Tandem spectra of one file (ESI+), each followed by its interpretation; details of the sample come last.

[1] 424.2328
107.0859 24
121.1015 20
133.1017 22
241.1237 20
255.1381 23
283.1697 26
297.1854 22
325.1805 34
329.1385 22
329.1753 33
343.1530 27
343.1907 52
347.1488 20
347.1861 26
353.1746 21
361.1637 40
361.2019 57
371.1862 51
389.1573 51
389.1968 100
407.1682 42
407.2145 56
Likely formula C22H30O7 ([M+NH4]+, ion C22H34NO7+). Retention time: 463 s.
Annotated peaks: 389.1968 = C22H29O6+ (loss of H2O + NH3); 371.1862 = C22H27O5+ (loss of 2 H2O + NH3); 361.2019 = C21H29O5+ (loss of CH5NO2); 347.1861 = C20H27O5+ (loss of C2H7NO2); 343.1907 = C21H27O4+ (loss of CH7NO3); 329.1753 = C20H25O4+ (loss of C2H9NO3); 329.1385 = C19H21O5+ (loss of C3H13NO2); 325.1805 = C21H25O3+ (loss of CH9NO4); 297.1854 = C20H25O2+ (loss of C2H9NO5); 283.1697 = C19H23O2+ (loss of C3H11NO5); 133.1017 = C10H13+; 121.1015 = C9H13+; 107.0859 = C8H11+

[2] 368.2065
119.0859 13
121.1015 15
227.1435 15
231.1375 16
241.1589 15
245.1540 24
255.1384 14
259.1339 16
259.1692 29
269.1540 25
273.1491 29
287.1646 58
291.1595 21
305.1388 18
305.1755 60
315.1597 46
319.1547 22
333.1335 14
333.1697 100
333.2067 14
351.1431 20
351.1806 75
Likely formula C19H26O6 ([M+NH4]+, ion C19H30NO6+). Retention time: 459 s.
Annotated peaks: 351.1806 = C19H27O6+ (loss of NH3); 333.1697 = C19H25O5+ (loss of H2O + NH3); 319.1547 = C18H23O5+ (loss of CH7NO); 315.1597 = C19H23O4+ (loss of 2 H2O + NH3); 305.1755 = C18H25O4+ (loss of CH5NO2); 305.1388 = C17H21O5+ (loss of C2H9NO); 291.1595 = C17H23O4+ (loss of C2H7NO2); 287.1646 = C18H23O3+ (loss of CH7NO3); 273.1491 = C17H21O3+ (loss of C2H9NO3); 269.1540 = C18H21O2+ (loss of CH9NO4); 259.1692 = C17H23O2+ (loss of C2H7NO4); 259.1339 = C16H19O3+ (loss of C3H11NO3); 255.1384 = C17H19O2+ (loss of C2H11NO4); 245.1540 = C16H21O2+ (loss of C3H9NO4); 241.1589 = C17H21O+ (loss of C2H9NO5); 227.1435 = C16H19O+ (loss of C3H11NO5); 121.1015 = C9H13+; 119.0859 = C9H11+

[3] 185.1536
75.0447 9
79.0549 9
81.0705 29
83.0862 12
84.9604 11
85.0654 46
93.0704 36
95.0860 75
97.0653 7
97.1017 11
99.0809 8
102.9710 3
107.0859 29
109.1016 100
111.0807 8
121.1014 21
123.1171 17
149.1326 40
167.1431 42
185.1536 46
Likely formula C11H20O2 ([M+H]+, ion C11H21O2+). Retention time: 465 s.
Annotated peaks: 185.1536 = precursor; 167.1431 = C11H19O+ (loss of H2O); 149.1326 = C11H17+ (loss of 2 H2O); 123.1171 = C9H15+ (loss of C2H6O2); 121.1014 = C9H13+ (loss of C2H8O2); 111.0807 = C7H11O+ (loss of C4H10O); 109.1016 = C8H13+ (loss of C3H8O2); 107.0859 = C8H11+ (loss of C3H10O2); 99.0809 = C6H11O+ (loss of C5H10O); 97.1017 = C7H13+ (loss of C4H8O2); 97.0653 = C6H9O+ (loss of C5H12O); 95.0860 = C7H11+ (loss of C4H10O2); 93.0704 = C7H9+ (loss of C4H12O2); 85.0654 = C5H9O+ (loss of C6H12O); 83.0862 = C6H11+ (loss of C5H10O2); 81.0705 = C6H9+ (loss of C5H12O2); 79.0549 = C6H7+ (loss of C5H14O2); 75.0447 = C3H7O2+ (loss of C8H14)

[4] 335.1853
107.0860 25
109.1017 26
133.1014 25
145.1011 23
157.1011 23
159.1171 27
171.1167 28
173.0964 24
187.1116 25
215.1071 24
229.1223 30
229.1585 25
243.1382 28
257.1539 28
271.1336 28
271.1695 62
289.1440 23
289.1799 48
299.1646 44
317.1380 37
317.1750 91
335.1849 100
The ion is C19H27O5+. Retention time: 461 s.
Annotated peaks: 335.1849 = precursor; 317.1750 = C19H25O4+ (loss of H2O); 299.1646 = C19H23O3+ (loss of 2 H2O); 289.1799 = C18H25O3+ (loss of CH2O2); 289.1440 = C17H21O4+ (loss of C2H6O); 271.1695 = C18H23O2+ (loss of CH2O2 + H2O); 271.1336 = C17H19O3+ (loss of C2H8O2); 257.1539 = C17H21O2+ (loss of C2H6O3); 243.1382 = C16H19O2+ (loss of C3H8O3); 229.1585 = C16H21O+ (loss of C3H6O4); 229.1223 = C15H17O2+ (loss of C4H10O3); 215.1071 = C14H15O2+ (loss of C5H12O3); 187.1116 = C13H15O+ (loss of C6H12O4); 171.1167 = C13H15+ (loss of C6H12O5); 159.1171 = C12H15+ (loss of C7H12O5); 133.1014 = C10H13+; 109.1017 = C8H13+; 107.0860 = C8H11+

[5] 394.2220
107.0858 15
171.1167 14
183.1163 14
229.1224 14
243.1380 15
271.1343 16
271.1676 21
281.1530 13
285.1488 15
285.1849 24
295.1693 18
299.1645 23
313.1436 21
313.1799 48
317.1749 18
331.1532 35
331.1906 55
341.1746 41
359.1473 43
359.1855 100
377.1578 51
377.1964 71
Likely formula C21H28O6 ([M+NH4]+, ion C21H32NO6+). Retention time: 470 s.
Annotated peaks: 377.1964 = C21H29O6+ (loss of NH3); 359.1855 = C21H27O5+ (loss of H2O + NH3); 331.1906 = C20H27O4+ (loss of CH5NO2); 317.1749 = C19H25O4+ (loss of C2H7NO2); 313.1799 = C20H25O3+ (loss of CH7NO3); 313.1436 = C19H21O4+ (loss of C2H11NO2); 299.1645 = C19H23O3+ (loss of C2H9NO3); 295.1693 = C20H23O2+ (loss of CH9NO4); 285.1849 = C19H25O2+ (loss of C2H7NO4); 285.1488 = C18H21O3+ (loss of C3H11NO3); 243.1380 = C16H19O2+ (loss of C5H13NO4); 229.1224 = C15H17O2+ (loss of C6H15NO4); 171.1167 = C13H15+; 107.0858 = C8H11+

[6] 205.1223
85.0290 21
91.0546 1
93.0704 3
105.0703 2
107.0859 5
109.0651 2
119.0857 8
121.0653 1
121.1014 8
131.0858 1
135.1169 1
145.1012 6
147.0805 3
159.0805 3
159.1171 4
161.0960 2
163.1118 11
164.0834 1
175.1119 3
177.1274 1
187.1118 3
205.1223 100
The ion is C13H17O2+. Retention time: 470 s.
Annotated peaks: 205.1223 = precursor; 187.1118 = C13H15O+ (loss of H2O); 177.1274 = C12H17O+ (loss of CO); 175.1119 = C12H15O+ (loss of CH2O); 163.1118 = C11H15O+ (loss of C2H2O); 161.0960 = C11H13O+ (loss of C2H4O); 159.1171 = C12H15+ (loss of CH2O2); 159.0805 = C11H11O+ (loss of C2H6O); 147.0805 = C10H11O+ (loss of C3H6O); 135.1169 = C10H15+ (loss of C3H2O2); 131.0858 = C10H11+ (loss of C3H6O2); 121.1014 = C9H13+ (loss of C4H4O2); 121.0653 = C8H9O+ (loss of C5H8O); 119.0857 = C9H11+ (loss of C4H6O2); 109.0651 = C7H9O+ (loss of C6H8O); 107.0859 = C8H11+ (loss of C5H6O2); 105.0703 = C8H9+ (loss of C5H8O2); 93.0704 = C7H9+ (loss of C6H8O2); 91.0546 = C7H7+ (loss of C6H10O2); 85.0290 = C4H5O2+ (loss of C9H12)

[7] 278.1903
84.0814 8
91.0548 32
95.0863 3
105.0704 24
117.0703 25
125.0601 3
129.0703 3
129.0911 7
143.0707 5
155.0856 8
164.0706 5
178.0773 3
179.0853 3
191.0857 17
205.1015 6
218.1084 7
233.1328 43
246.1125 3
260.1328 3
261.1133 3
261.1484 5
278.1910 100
The ion is C20H24N+. Class: Dibenzocycloheptenes. Retention time: 455 s.
Annotated peaks: 278.1910 = precursor; 233.1328 = C18H17+ (loss of C2H7N); 205.1015 = C16H13+ (loss of C4H11N); 191.0857 = C15H11+ (loss of C5H13N); 179.0853 = C14H11+ (loss of C6H13N); 155.0856 = C12H11+ (loss of C8H13N); 129.0703 = C10H9+ (loss of C10H15N); 117.0703 = C9H9+ (loss of C11H15N); 105.0704 = C8H9+ (loss of C12H15N); 95.0863 = C7H11+ (loss of C13H13N); 91.0548 = C7H7+ (loss of C13H17N); 84.0814 = C5H10N+ (loss of C15H14)

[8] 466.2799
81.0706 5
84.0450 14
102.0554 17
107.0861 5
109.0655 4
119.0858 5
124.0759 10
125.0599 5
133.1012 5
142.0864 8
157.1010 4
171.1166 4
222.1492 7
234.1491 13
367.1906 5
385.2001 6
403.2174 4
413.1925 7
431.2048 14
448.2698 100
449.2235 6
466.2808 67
The ion is C25H40NO7+. Retention time: 469 s.
Annotated peaks: 466.2808 = precursor; 448.2698 = C25H38NO6+ (loss of H2O); 367.1906 = C23H27O4+ (loss of C2H13NO3); 234.1491 = C14H20NO2+; 222.1492 = C13H20NO2+; 171.1166 = C13H15+; 142.0864 = C7H12NO2+; 133.1012 = C10H13+; 125.0599 = C7H9O2+; 124.0759 = C7H10NO+; 119.0858 = C9H11+; 107.0861 = C8H11+; 102.0554 = C4H8NO2+; 84.0450 = C4H6NO+; 81.0706 = C6H9+

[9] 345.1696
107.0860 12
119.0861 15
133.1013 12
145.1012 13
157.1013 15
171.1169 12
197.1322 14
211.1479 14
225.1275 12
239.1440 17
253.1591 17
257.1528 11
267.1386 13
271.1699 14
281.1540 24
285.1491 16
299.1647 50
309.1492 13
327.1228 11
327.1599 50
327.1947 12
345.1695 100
The ion is C20H25O5+. Retention time: 458 s.
Annotated peaks: 345.1695 = precursor; 327.1599 = C20H23O4+ (loss of H2O); 309.1492 = C20H21O3+ (loss of 2 H2O); 299.1647 = C19H23O3+ (loss of CH2O2); 285.1491 = C18H21O3+ (loss of C2H4O2); 281.1540 = C19H21O2+ (loss of CH2O2 + H2O); 271.1699 = C18H23O2+ (loss of C2H2O3); 267.1386 = C18H19O2+ (loss of C2H6O3); 253.1591 = C18H21O+ (loss of C2H4O4); 239.1440 = C17H19O+ (loss of C3H6O4); 225.1275 = C16H17O+ (loss of C4H8O4); 211.1479 = C16H19+ (loss of C4H6O5); 197.1322 = C15H17+ (loss of C5H8O5); 171.1169 = C13H15+ (loss of C7H10O5); 133.1013 = C10H13+; 119.0861 = C9H11+; 107.0860 = C8H11+

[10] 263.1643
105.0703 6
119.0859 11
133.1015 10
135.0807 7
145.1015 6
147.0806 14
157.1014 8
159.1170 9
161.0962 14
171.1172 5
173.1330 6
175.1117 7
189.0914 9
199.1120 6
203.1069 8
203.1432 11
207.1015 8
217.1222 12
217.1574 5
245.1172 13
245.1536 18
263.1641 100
The ion is C16H23O3+. Retention time: 457 s.
Annotated peaks: 263.1641 = precursor; 245.1536 = C16H21O2+ (loss of H2O); 217.1222 = C14H17O2+ (loss of C2H6O); 207.1015 = C12H15O3+ (loss of C4H8); 203.1432 = C14H19O+ (loss of C2H4O2); 203.1069 = C13H15O2+ (loss of C3H8O); 199.1120 = C14H15O+ (loss of C2H8O2); 189.0914 = C12H13O2+ (loss of C4H10O); 175.1117 = C12H15O+ (loss of C4H8O2); 173.1330 = C13H17+ (loss of C3H6O3); 171.1172 = C13H15+ (loss of C3H8O3); 161.0962 = C11H13O+ (loss of C5H10O2); 159.1170 = C12H15+ (loss of C4H8O3); 147.0806 = C10H11O+ (loss of C6H12O2); 135.0807 = C9H11O+ (loss of C7H12O2); 133.1015 = C10H13+ (loss of C6H10O3); 119.0859 = C9H11+ (loss of C7H12O3); 105.0703 = C8H9+ (loss of C8H14O3)

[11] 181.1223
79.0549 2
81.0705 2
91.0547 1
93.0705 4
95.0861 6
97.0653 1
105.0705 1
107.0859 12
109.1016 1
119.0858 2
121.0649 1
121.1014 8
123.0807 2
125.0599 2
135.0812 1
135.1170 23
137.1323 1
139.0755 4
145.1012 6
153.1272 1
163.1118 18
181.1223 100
[M+H]+ of Dihydroactinidiolide (C11H16O2); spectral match. CC1(C)CCCC2(C)OC(=O)C=C12 A positional isomer or stereoisomer could give the same spectrum. Belongs to Benzofurans. Retention time: 468 s.
Annotated peaks: 181.1223 = precursor; 163.1118 = C11H15O+ (loss of H2O); 153.1272 = C10H17O+ (loss of CO); 139.0755 = C8H11O2+ (loss of C3H6); 137.1323 = C10H17+ (loss of CO2); 135.1170 = C10H15+ (loss of CH2O2); 125.0599 = C7H9O2+ (loss of C4H8); 123.0807 = C8H11O+ (loss of C3H6O); 121.1014 = C9H13+ (loss of C2H4O2); 121.0649 = C8H9O+ (loss of C3H8O); 119.0858 = C9H11+ (loss of C2H6O2); 109.1016 = C8H13+ (loss of C3H4O2); 107.0859 = C8H11+ (loss of C3H6O2); 105.0705 = C8H9+ (loss of C3H8O2); 97.0653 = C6H9O+ (loss of C5H8O); 95.0861 = C7H11+ (loss of C4H6O2); 93.0705 = C7H9+ (loss of C4H8O2); 91.0547 = C7H7+ (loss of C4H10O2); 81.0705 = C6H9+ (loss of C5H8O2); 79.0549 = C6H7+ (loss of C5H10O2)

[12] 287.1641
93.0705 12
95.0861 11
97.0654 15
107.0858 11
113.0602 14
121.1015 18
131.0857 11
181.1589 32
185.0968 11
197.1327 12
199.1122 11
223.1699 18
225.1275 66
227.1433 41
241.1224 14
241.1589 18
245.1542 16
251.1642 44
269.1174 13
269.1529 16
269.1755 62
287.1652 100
The ion is C18H23O3+. Retention time: 463 s.
Annotated peaks: 287.1652 = precursor; 245.1542 = C16H21O2+ (loss of C2H2O); 241.1589 = C17H21O+ (loss of CH2O2); 241.1224 = C16H17O2+ (loss of C2H6O); 227.1433 = C16H19O+ (loss of C2H4O2); 225.1275 = C16H17O+ (loss of C2H6O2); 199.1122 = C14H15O+ (loss of C4H8O2); 197.1327 = C15H17+ (loss of C3H6O3); 185.0968 = C13H13O+ (loss of C5H10O2); 131.0857 = C10H11+ (loss of C8H12O3); 121.1015 = C9H13+ (loss of C9H10O3); 113.0602 = C6H9O2+ (loss of C12H14O); 107.0858 = C8H11+ (loss of C10H12O3); 97.0654 = C6H9O+ (loss of C12H14O2); 95.0861 = C7H11+ (loss of C11H12O3); 93.0705 = C7H9+ (loss of C11H14O3)

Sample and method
Source given for the study: environmental samples
MS platform: Q Exactive
Study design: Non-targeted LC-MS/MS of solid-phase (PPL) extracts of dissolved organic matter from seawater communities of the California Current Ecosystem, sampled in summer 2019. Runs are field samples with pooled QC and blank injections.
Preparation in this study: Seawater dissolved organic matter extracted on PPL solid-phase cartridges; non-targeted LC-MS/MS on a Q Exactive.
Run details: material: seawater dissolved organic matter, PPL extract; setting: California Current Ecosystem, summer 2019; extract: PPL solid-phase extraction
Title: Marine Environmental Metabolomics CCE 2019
